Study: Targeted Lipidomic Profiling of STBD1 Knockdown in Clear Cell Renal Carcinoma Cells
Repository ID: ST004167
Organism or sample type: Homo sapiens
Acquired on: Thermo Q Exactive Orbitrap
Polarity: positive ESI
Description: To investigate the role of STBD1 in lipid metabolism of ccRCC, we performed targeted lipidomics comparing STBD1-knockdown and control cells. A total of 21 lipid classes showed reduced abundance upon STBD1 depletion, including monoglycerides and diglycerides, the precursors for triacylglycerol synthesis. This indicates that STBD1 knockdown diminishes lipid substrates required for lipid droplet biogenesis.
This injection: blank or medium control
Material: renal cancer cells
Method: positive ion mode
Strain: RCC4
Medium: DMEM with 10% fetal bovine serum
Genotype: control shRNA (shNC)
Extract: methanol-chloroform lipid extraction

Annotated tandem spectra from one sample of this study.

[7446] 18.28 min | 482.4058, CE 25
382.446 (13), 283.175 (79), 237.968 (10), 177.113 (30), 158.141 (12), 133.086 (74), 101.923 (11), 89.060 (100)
C25H56NO7+; most likely C25H52O7 as [M+NH4]+. No structure assigned.
Structure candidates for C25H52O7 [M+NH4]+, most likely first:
CCCCCCCCCCCCCOCCOCCOCCOCCOCCOCCO: 0.28
CCCCCCCCCCCC(C)OCCOCCOCCOCCOCCOCCO (in silico): 0.06
other: 0.66

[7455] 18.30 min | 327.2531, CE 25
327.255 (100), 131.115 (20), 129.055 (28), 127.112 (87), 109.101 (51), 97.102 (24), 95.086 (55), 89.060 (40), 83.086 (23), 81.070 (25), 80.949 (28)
Ion formula C19H35O4+; adduct and structure open.
Peak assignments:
81.070 C6H9+
83.086 C6H11+
95.086 C7H11+
97.102 C7H13+
109.101 C8H13+
127.112 C8H15O+
129.055 C6H9O3+
327.255 C19H35O4+ precursor

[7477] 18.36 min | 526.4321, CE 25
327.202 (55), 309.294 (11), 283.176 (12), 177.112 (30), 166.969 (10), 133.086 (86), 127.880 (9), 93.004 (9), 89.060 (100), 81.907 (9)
C27H60NO8+; most likely C27H56O8 as [M+NH4]+. No structure assigned. Likely class: Organooxygen compounds.
Structure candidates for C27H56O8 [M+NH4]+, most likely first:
CCCCCCCCCCCCCOCCOCCOCCOCCOCCOCCOCCO: 0.19
CCCCCCCCCCCC(C)OCCOCCOCCOCCOCCOCCOCCO (in silico): 0.10
other: 0.71
Peak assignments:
283.176 C12H27O7+
327.202 C14H31O8+

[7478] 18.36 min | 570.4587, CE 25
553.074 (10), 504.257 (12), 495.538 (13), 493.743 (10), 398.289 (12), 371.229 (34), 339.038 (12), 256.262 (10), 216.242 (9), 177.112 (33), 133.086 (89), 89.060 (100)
C29H64NO9+; most likely C29H60O9 as [M+NH4]+. No structure assigned.
Structure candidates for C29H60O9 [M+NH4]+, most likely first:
CCCCCCCCCCCC(C)OCCOCCOCCOCCOCCOCCOCCOCCO: 0.26
CCCCCCCCCCCCCOCCOCCOCCOCCOCCOCCOCCOCCO: 0.14
CCCCCCCCCCC(CC)OCCOCCOCCOCCOCCOCCOCCOCCO (in silico): 0.04
CCCCCCC(CCCCCC)OCCOCCOCCOCCOCCOCCOCCOCCO (in silico): 0.03
other: 0.53
Peak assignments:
89.060 C4H9O2+
133.086 C6H13O3+
177.112 C8H17O4+
371.229 C16H35O9+

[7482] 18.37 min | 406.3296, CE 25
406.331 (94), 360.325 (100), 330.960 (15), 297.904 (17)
Ion formula C23H45NNaO3+; adduct and structure open.
Structure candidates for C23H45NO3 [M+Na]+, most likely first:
Serinolamide A, CCCCCCCCCCCCCC=CCCC(=O)N(C)C(CO)COC: 0.20
11-(dodecanoylamino)undecanoic acid, CCCCCCCCCCCC(=O)NCCCCCCCCCCC(=O)O: 0.04
other: 0.76
Peak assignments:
360.325 C22H43NNaO+ (loss of CH2O2)
406.331 C23H45NNaO3+ precursor

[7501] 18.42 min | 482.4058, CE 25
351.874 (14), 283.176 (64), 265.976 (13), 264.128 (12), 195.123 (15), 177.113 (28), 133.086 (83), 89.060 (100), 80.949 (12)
C25H56NO7+; most likely C25H52O7 as [M+NH4]+. No structure assigned.
Structure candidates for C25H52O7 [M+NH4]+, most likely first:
CCCCCCCCCCCCCOCCOCCOCCOCCOCCOCCO: 0.28
CCCCCCCCCCCC(C)OCCOCCOCCOCCOCCOCCO (in silico): 0.06
other: 0.66
Peak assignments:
195.123 C8H19O5+
283.176 C12H27O7+

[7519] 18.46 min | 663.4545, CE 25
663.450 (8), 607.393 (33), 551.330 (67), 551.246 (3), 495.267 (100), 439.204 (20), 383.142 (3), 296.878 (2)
Level 2: Tris(2,4-di-tert-butylphenyl)phosphate | C42H63O4P | [M+H]+ | CC(C)(C)c1ccc(OP(=O)(Oc2ccc(C(C)(C)C)cc2C(C)(C)C)Oc2ccc(C(C)(C)C)cc2C(C)(C)C)c(C(C)(C)C)c1.
Peak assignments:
383.142 C22H24O4P+
439.204 C26H32O4P+
495.267 C30H40O4P+
551.330 C34H48O4P+
607.393 C38H56O4P+ (loss of C4H8)
663.450 C42H64O4P+ precursor

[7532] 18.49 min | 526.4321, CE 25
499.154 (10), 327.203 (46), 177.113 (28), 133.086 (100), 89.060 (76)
C27H60NO8+; most likely C27H56O8 as [M+NH4]+. No structure assigned.
Structure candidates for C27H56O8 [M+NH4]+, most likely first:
CCCCCCCCCCCCCOCCOCCOCCOCCOCCOCCOCCO: 0.19
CCCCCCCCCCCC(C)OCCOCCOCCOCCOCCOCCOCCO (in silico): 0.10
other: 0.71
Peak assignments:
327.203 C14H31O8+

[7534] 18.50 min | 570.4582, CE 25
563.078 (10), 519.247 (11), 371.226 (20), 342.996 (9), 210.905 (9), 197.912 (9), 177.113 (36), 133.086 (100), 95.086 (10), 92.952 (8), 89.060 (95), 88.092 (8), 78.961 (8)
C29H64NO9+; most likely C29H60O9 as [M+NH4]+. No structure assigned. Likely class: Organooxygen compounds.
Structure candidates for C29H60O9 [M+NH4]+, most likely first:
CCCCCCCCCCCC(C)OCCOCCOCCOCCOCCOCCOCCOCCO: 0.26
CCCCCCCCCCCCCOCCOCCOCCOCCOCCOCCOCCOCCO: 0.14
CCCCCCCCCCC(CC)OCCOCCOCCOCCOCCOCCOCCOCCO (in silico): 0.04
CCCCCCC(CCCCCC)OCCOCCOCCOCCOCCOCCOCCOCCO (in silico): 0.03
other: 0.53
Peak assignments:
89.060 C4H9O2+
95.086 C7H11+
133.086 C6H13O3+
177.113 C8H17O4+

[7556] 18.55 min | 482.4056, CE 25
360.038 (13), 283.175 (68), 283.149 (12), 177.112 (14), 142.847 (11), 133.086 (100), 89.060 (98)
C25H56NO7+; most likely C25H52O7 as [M+NH4]+. No structure assigned.
Structure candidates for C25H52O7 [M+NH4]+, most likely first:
CCCCCCCCCCCCCOCCOCCOCCOCCOCCOCCO: 0.28
CCCCCCCCCCCC(C)OCCOCCOCCOCCOCCOCCO (in silico): 0.06
other: 0.66

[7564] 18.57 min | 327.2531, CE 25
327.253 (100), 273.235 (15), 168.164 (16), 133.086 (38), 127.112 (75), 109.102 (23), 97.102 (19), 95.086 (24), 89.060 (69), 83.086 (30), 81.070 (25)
Ion formula C19H35O4+; adduct and structure open.
Peak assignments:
81.070 C6H9+
83.086 C6H11+
95.086 C7H11+
97.102 C7H13+
109.102 C8H13+
127.112 C8H15O+
327.253 C19H35O4+ precursor

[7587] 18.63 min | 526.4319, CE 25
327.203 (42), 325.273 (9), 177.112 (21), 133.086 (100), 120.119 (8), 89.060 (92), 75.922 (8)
C27H60NO8+; most likely C27H56O8 as [M+NH4]+. No structure assigned.
Structure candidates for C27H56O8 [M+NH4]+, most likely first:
CCCCCCCCCCCCCOCCOCCOCCOCCOCCOCCOCCO: 0.19
CCCCCCCCCCCC(C)OCCOCCOCCOCCOCCOCCOCCO (in silico): 0.10
other: 0.71
Peak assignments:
327.203 C14H31O8+

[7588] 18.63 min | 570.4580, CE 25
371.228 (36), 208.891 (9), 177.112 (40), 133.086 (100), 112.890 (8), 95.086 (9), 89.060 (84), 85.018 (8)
C29H64NO9+; most likely C29H60O9 as [M+NH4]+. No structure assigned.
Structure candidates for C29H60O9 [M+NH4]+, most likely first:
CCCCCCCCCCCC(C)OCCOCCOCCOCCOCCOCCOCCOCCO: 0.26
CCCCCCCCCCCCCOCCOCCOCCOCCOCCOCCOCCOCCO: 0.14
CCCCCCCCCCC(CC)OCCOCCOCCOCCOCCOCCOCCOCCO (in silico): 0.04
CCCCCCC(CCCCCC)OCCOCCOCCOCCOCCOCCOCCOCCO (in silico): 0.03
other: 0.53
Peak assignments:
89.060 C4H9O2+
95.086 C7H11+
133.086 C6H13O3+

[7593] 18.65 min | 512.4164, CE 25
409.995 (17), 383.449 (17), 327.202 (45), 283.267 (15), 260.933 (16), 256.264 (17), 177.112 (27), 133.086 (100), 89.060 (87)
C26H58NO8+; most likely C26H54O8 as [M+NH4]+. No structure assigned.
Structure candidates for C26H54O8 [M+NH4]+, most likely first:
Dodecylheptaglycol, CCCCCCCCCCCCOCCOCCOCCOCCOCCOCCOCCO: 0.30
CCCCCCCCCCC(C)OCCOCCOCCOCCOCCOCCOCCO (in silico): 0.05
other: 0.65
Peak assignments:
89.060 C4H9O2+
133.086 C6H13O3+
327.202 C14H31O8+

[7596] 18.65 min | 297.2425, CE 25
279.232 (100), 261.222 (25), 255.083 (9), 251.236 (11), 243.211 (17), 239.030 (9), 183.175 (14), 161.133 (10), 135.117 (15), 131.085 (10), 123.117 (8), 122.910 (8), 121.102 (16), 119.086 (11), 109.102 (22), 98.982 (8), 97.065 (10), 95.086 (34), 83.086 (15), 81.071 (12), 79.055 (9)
Ion formula C18H33O3+; adduct and structure open.
Peak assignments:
79.055 C6H7+
81.071 C6H9+
83.086 C6H11+
95.086 C7H11+
97.065 C6H9O+
109.102 C8H13+
119.086 C9H11+
121.102 C9H13+
123.117 C9H15+
135.117 C10H15+
161.133 C12H17+
183.175 C12H23O+
261.222 C18H29O+ (loss of 2 H2O)
279.232 C18H31O2+ (loss of H2O)

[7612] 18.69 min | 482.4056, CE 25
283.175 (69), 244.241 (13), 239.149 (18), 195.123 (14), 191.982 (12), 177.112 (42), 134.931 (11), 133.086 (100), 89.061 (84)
C25H56NO7+; most likely C25H52O7 as [M+NH4]+. No structure assigned.
Structure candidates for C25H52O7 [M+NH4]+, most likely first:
CCCCCCCCCCCCCOCCOCCOCCOCCOCCOCCO: 0.28
CCCCCCCCCCCC(C)OCCOCCOCCOCCOCCOCCO (in silico): 0.06
other: 0.66
Peak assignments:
195.123 C8H19O5+

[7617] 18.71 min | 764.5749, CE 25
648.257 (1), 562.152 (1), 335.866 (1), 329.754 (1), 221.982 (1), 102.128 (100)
No confident match or formula.

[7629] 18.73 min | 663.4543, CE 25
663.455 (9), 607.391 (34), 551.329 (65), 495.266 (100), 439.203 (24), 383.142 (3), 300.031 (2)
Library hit: Tris(2,4-di-tert-butylphenyl)phosphate; C42H63O4P; [M+H]+; CC(C)(C)c1ccc(OP(=O)(Oc2ccc(C(C)(C)C)cc2C(C)(C)C)Oc2ccc(C(C)(C)C)cc2C(C)(C)C)c(C(C)(C)C)c1.
Peak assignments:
383.142 C22H24O4P+
551.329 C34H48O4P+
663.455 C42H64O4P+ precursor

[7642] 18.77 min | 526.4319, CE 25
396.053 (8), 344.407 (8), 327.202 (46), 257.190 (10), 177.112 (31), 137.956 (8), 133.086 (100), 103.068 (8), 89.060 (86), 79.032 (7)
C27H60NO8+; most likely C27H56O8 as [M+NH4]+. No structure assigned.
Structure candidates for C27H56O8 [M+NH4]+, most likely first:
CCCCCCCCCCCCCOCCOCCOCCOCCOCCOCCOCCO: 0.19
CCCCCCCCCCCC(C)OCCOCCOCCOCCOCCOCCOCCO (in silico): 0.10
other: 0.71
Peak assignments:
257.190 C18H25O+

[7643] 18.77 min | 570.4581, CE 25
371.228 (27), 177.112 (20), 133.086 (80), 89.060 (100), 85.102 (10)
C29H64NO9+; most likely C29H60O9 as [M+NH4]+. No structure assigned.
Structure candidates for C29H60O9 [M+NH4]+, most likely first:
CCCCCCCCCCCC(C)OCCOCCOCCOCCOCCOCCOCCOCCO: 0.26
CCCCCCCCCCCCCOCCOCCOCCOCCOCCOCCOCCOCCO: 0.14
CCCCCCCCCCC(CC)OCCOCCOCCOCCOCCOCCOCCOCCO (in silico): 0.04
CCCCCCC(CCCCCC)OCCOCCOCCOCCOCCOCCOCCOCCO (in silico): 0.03
other: 0.53
Peak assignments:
85.102 C6H13+
89.060 C4H9O2+
133.086 C6H13O3+
177.112 C8H17O4+
371.228 C16H35O9+

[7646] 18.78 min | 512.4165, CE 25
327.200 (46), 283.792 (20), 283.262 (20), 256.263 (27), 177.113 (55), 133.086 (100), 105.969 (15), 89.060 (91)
C26H58NO8+; most likely C26H54O8 as [M+NH4]+. No structure assigned.
Structure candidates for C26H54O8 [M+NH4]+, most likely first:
Dodecylheptaglycol, CCCCCCCCCCCCOCCOCCOCCOCCOCCOCCOCCO: 0.30
CCCCCCCCCCC(C)OCCOCCOCCOCCOCCOCCOCCO (in silico): 0.05
other: 0.65
Peak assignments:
89.060 C4H9O2+
133.086 C6H13O3+
177.113 C8H17O4+

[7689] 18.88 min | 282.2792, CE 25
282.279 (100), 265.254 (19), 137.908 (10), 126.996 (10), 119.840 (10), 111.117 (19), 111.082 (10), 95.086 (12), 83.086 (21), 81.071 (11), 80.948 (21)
Ion formula C18H36NO+; adduct and structure open.
Peak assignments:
81.071 C6H9+
83.086 C6H11+
95.086 C7H11+
111.082 C7H11O+
111.117 C8H15+
265.254 C18H33O+ (loss of NH3)
282.279 C18H36NO+ precursor

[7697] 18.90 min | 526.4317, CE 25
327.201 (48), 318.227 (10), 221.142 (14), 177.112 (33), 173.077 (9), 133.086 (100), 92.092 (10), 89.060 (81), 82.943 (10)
C27H60NO8+; most likely C27H56O8 as [M+NH4]+. No structure assigned. Likely class: Organooxygen compounds.
Structure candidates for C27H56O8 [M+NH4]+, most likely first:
CCCCCCCCCCCCCOCCOCCOCCOCCOCCOCCOCCO: 0.19
CCCCCCCCCCCC(C)OCCOCCOCCOCCOCCOCCOCCO (in silico): 0.10
other: 0.71
Peak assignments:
221.142 C13H19NO2+•

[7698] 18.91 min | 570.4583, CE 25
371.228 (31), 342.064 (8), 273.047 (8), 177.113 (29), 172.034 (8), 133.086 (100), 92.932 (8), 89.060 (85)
C29H64NO9+; most likely C29H60O9 as [M+NH4]+. No structure assigned.
Structure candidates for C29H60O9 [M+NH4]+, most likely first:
CCCCCCCCCCCC(C)OCCOCCOCCOCCOCCOCCOCCOCCO: 0.26
CCCCCCCCCCCCCOCCOCCOCCOCCOCCOCCOCCOCCO: 0.14
CCCCCCCCCCC(CC)OCCOCCOCCOCCOCCOCCOCCOCCO (in silico): 0.04
CCCCCCC(CCCCCC)OCCOCCOCCOCCOCCOCCOCCOCCO (in silico): 0.03
other: 0.53
Peak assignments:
89.060 C4H9O2+
133.086 C6H13O3+
177.113 C8H17O4+

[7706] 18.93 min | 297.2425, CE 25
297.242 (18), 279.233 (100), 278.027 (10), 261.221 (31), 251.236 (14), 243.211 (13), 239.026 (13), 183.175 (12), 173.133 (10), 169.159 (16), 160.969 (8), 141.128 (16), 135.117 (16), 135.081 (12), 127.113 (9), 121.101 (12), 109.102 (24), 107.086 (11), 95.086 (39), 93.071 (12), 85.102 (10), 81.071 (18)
Ion formula C18H33O3+; adduct and structure open.
Peak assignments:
81.071 C6H9+
85.102 C6H13+
93.071 C7H9+
95.086 C7H11+
107.086 C8H11+
109.102 C8H13+
121.101 C9H13+
127.113 C8H15O+
135.081 C9H11O+
135.117 C10H15+
141.128 C9H17O+
169.159 C11H21O+
183.175 C12H23O+
279.233 C18H31O2+ (loss of H2O)
297.242 C18H33O3+ precursor
